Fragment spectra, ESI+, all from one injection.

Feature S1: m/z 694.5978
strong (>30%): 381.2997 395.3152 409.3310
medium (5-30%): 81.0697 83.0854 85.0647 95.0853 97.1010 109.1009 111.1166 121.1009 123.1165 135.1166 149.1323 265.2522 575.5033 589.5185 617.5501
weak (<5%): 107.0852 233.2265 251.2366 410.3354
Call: Main product ions: 589.5185 C38H69O4+, 575.5033 C37H67O4+, 409.3310 C25H45O4+, 395.3152 C24H43O4+, 381.2997 C23H41O4+, 95.0853 C7H11+. Ion formula probably C42H80NO6+. Elutes at 18.5 min. Energy setting: 30.

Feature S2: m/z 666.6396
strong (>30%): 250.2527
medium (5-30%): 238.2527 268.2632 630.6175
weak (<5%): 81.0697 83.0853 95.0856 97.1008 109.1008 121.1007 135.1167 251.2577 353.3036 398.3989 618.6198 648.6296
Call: The ion is C42H84NO4+. Likely class: Sphingolipids. (p = 1.00). Elutes at 18.6 min. Energy setting: 30.

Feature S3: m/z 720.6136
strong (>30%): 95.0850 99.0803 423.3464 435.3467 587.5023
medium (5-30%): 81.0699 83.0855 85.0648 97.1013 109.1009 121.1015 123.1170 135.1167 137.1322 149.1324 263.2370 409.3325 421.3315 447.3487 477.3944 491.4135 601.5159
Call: Fragment formulas: 587.5023 C38H67O4+, 435.3467 C27H47O4+, 423.3464 C26H47O4+, 99.0803 C6H11O+. triacylglycerol; TG 41:3; C44H78O6; [M+NH4]+. Elutes at 18.6 min. Energy setting: 30.

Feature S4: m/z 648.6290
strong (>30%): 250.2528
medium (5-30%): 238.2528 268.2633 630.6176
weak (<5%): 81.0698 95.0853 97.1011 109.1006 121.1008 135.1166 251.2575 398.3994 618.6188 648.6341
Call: Fragments: 268.2633 C17H34NO+, 250.2528 C17H32N+, 238.2528 C16H32N+. The ion is C42H82NO3+. Likely class: Sphingolipids. (p = 1.00). Elutes at 18.6 min. Energy setting: 30.

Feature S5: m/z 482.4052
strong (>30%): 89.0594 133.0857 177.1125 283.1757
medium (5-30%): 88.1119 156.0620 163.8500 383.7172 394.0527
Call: C25H56NO7+; most likely C25H52O7 as [M+NH4]+. No structure assigned. Likely class: Organooxygen compounds. (p = 0.92). Elutes at 18.6 min. Energy setting: 30.
Chance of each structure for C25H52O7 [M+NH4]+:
CCCCCCCCCCCCCOCCOCCOCCOCCOCCOCCO, p=28%
CCCCCCCCCCCC(C)OCCOCCOCCOCCOCCOCCO (in silico), p=6%
something else, p=66%

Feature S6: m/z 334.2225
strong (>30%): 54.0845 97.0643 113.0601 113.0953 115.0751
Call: The ion is C16H32NO6+. (p = 0.90). Elutes at 18.6 min. Energy setting: 30.

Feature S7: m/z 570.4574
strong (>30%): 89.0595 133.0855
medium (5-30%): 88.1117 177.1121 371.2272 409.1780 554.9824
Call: C29H64NO9+; most likely C29H60O9 as [M+NH4]+. No structure assigned. Likely class: Organooxygen compounds. (p = 0.94). Elutes at 18.6 min. Energy setting: 30.
Chance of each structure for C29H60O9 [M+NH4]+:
CCCCCCCCCCCC(C)OCCOCCOCCOCCOCCOCCOCCOCCO, p=26%
CCCCCCCCCCCCCOCCOCCOCCOCCOCCOCCOCCOCCO, p=14%
CCCCCCCCCCC(CC)OCCOCCOCCOCCOCCOCCOCCOCCO (in silico), p=4%
CCCCCCC(CCCCCC)OCCOCCOCCOCCOCCOCCOCCOCCO (in silico), p=3%
something else, p=53%

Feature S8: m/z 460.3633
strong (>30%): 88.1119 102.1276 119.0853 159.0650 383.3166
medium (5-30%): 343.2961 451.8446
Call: The ion is C25H50NO6+. (p = 0.96). Elutes at 18.6 min. Energy setting: 30.

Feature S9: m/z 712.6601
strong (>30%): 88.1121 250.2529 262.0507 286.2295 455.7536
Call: No confident match or formula. Elutes at 18.6 min. Energy setting: 30.

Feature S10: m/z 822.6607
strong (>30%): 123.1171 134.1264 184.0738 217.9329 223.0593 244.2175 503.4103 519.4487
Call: Unassigned. Elutes at 18.6 min. Energy setting: 30.

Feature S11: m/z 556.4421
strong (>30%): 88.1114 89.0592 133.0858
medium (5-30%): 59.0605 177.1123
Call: Peaks explained: 177.1123 C8H17O4+, 133.0858 C6H13O3+, 89.0592 C4H9O2+. The ion is C28H62NO9+. (p = 0.97). Elutes at 18.6 min. Energy setting: 30.

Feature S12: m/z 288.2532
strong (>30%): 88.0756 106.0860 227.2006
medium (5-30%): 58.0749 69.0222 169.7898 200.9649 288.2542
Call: Fragments: 106.0860 C4H12NO2+, 88.0756 C4H10NO+. Lauryl diethanolamide, CCCCCCCCCCCC(=O)N(CCO)CCO or a close isomer (C16H33NO3, [M+H]+). Likely class: Fatty Acyls. (p = 0.97). Elutes at 18.6 min. Energy setting: 30.
Chance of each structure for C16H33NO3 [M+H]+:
Lauryl diethanolamide, CCCCCCCCCCCC(=O)N(CCO)CCO, p=16%
something else, p=84%

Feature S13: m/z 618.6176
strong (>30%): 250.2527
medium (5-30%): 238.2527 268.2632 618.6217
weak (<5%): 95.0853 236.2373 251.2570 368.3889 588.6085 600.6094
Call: Peaks explained: 250.2527 C17H32N+, 238.2527 C16H32N+. The ion is C41H80NO2+. Likely class: Sphingolipids. (p = 1.00). Elutes at 18.6 min. Energy setting: 30.

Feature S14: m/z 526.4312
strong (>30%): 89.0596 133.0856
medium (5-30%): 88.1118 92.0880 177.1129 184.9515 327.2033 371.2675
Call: C27H60NO8+; most likely C27H56O8 as [M+NH4]+. No structure assigned. Likely class: Organooxygen compounds. (p = 0.96). Elutes at 18.6 min. Energy setting: 30.
Chance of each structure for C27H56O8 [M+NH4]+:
CCCCCCCCCCCCCOCCOCCOCCOCCOCCOCCOCCO, p=19%
CCCCCCCCCCCC(C)OCCOCCOCCOCCOCCOCCOCCO (in silico), p=10%
something else, p=71%

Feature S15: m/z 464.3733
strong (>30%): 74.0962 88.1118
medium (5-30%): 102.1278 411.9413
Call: Main product ions: 88.1118 C5H14N+, 74.0962 C4H12N+. The ion is C28H50NO4+. (p = 0.98). Elutes at 18.6 min. Energy setting: 30.

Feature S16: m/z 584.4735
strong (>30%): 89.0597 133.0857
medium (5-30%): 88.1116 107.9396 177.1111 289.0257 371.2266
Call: Fragment formulas: 133.0857 C6H13O3+, 89.0597 C4H9O2+. The ion is C30H66NO9+. Likely class: Organooxygen compounds. (p = 0.97). Elutes at 18.6 min. Energy setting: 30.

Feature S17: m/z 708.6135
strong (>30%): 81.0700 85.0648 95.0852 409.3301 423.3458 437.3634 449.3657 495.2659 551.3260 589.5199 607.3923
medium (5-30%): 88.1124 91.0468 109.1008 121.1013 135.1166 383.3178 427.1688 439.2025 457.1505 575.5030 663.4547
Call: Fragments: 575.5030 C37H67O4+, 423.3458 C26H47O4+, 409.3301 C25H45O4+, 95.0852 C7H11+, 85.0648 C5H9O+, 81.0700 C6H9+. The ion is C43H82NO6+. Likely class: Glycerolipids. (p = 0.97). Elutes at 18.6 min. Energy setting: 30.

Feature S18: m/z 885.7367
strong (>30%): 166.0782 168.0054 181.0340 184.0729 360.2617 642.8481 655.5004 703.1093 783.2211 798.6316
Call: No confident match or formula. Elutes at 18.6 min. Energy setting: 30.

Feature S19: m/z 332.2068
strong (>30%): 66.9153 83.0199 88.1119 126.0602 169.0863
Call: The ion is C16H30NO6+. This ion alone may not settle the call. (p = 0.94). Elutes at 18.6 min. Energy setting: 30.

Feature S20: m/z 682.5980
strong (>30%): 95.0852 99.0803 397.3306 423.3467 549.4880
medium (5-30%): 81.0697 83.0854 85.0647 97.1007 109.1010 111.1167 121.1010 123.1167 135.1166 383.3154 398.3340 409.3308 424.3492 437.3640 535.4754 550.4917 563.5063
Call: Level 3: TG 38:1 | C41H76O6 | [M+NH4]+. Elutes at 18.7 min. Energy setting: 30.

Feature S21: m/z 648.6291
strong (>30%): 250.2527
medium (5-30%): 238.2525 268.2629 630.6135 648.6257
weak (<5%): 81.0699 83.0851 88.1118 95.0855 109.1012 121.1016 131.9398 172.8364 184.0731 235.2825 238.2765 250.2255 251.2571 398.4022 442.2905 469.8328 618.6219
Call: C42H82NO3+; most likely C42H81NO3 as [M+H]+. No structure assigned. Likely class: Sphingolipids. (p = 0.98). Elutes at 18.7 min. Energy setting: 30.

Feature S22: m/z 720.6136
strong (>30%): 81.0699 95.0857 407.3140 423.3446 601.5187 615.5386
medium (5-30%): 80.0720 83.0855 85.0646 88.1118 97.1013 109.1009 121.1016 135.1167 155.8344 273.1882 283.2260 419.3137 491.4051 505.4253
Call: Peaks explained: 601.5187 C39H69O4+, 407.3140 C25H43O4+. C44H82NO6+; most likely C44H78O6 as [M+NH4]+. No structure assigned. Likely class: Glycerolipids. (p = 0.91). Elutes at 18.7 min. Energy setting: 30.

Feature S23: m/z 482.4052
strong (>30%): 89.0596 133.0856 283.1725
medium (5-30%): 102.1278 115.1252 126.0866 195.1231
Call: C25H56NO7+; most likely C25H52O7 as [M+NH4]+. No structure assigned. Likely class: Organooxygen compounds. (p = 0.91). Elutes at 18.7 min. Energy setting: 30.
Chance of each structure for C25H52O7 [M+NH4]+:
CCCCCCCCCCCCCOCCOCCOCCOCCOCCOCCO, p=28%
CCCCCCCCCCCC(C)OCCOCCOCCOCCOCCOCCO (in silico), p=6%
something else, p=66%

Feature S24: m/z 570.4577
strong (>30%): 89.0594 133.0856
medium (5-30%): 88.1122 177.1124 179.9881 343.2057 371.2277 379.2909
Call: Peaks explained: 177.1124 C8H17O4+, 133.0856 C6H13O3+, 89.0594 C4H9O2+. C29H64NO9+; most likely C29H60O9 as [M+NH4]+. No structure assigned. Likely class: Organooxygen compounds. (p = 0.93). Elutes at 18.7 min. Energy setting: 30.
Chance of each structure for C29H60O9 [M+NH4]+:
CCCCCCCCCCCC(C)OCCOCCOCCOCCOCCOCCOCCOCCO, p=26%
CCCCCCCCCCCCCOCCOCCOCCOCCOCCOCCOCCOCCO, p=14%
CCCCCCCCCCC(CC)OCCOCCOCCOCCOCCOCCOCCOCCO (in silico), p=4%
CCCCCCC(CCCCCC)OCCOCCOCCOCCOCCOCCOCCOCCO (in silico), p=3%
something else, p=53%

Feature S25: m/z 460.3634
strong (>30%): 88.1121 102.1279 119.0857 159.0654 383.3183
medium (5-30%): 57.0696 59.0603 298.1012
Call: Fragment formulas: 159.0654 C7H11O4+, 119.0857 C9H11+, 57.0696 C4H9+. The ion is C25H50NO6+. (p = 0.96). Elutes at 18.7 min. Energy setting: 30.

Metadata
Source: Caenorhabditis elegans
Mass spectrometer: Thermo Orbitrap ID-X Tribrid
Study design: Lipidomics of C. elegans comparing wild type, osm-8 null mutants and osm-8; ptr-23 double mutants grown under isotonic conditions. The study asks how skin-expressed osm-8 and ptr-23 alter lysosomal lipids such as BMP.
Medium: NGM plates with OP50, 51 mM NaCl
Method: positive mode lipidomics, C18
Genotype: wild type
Material: whole worms (day 1 adults)
Time: day 1 adult
Dataset: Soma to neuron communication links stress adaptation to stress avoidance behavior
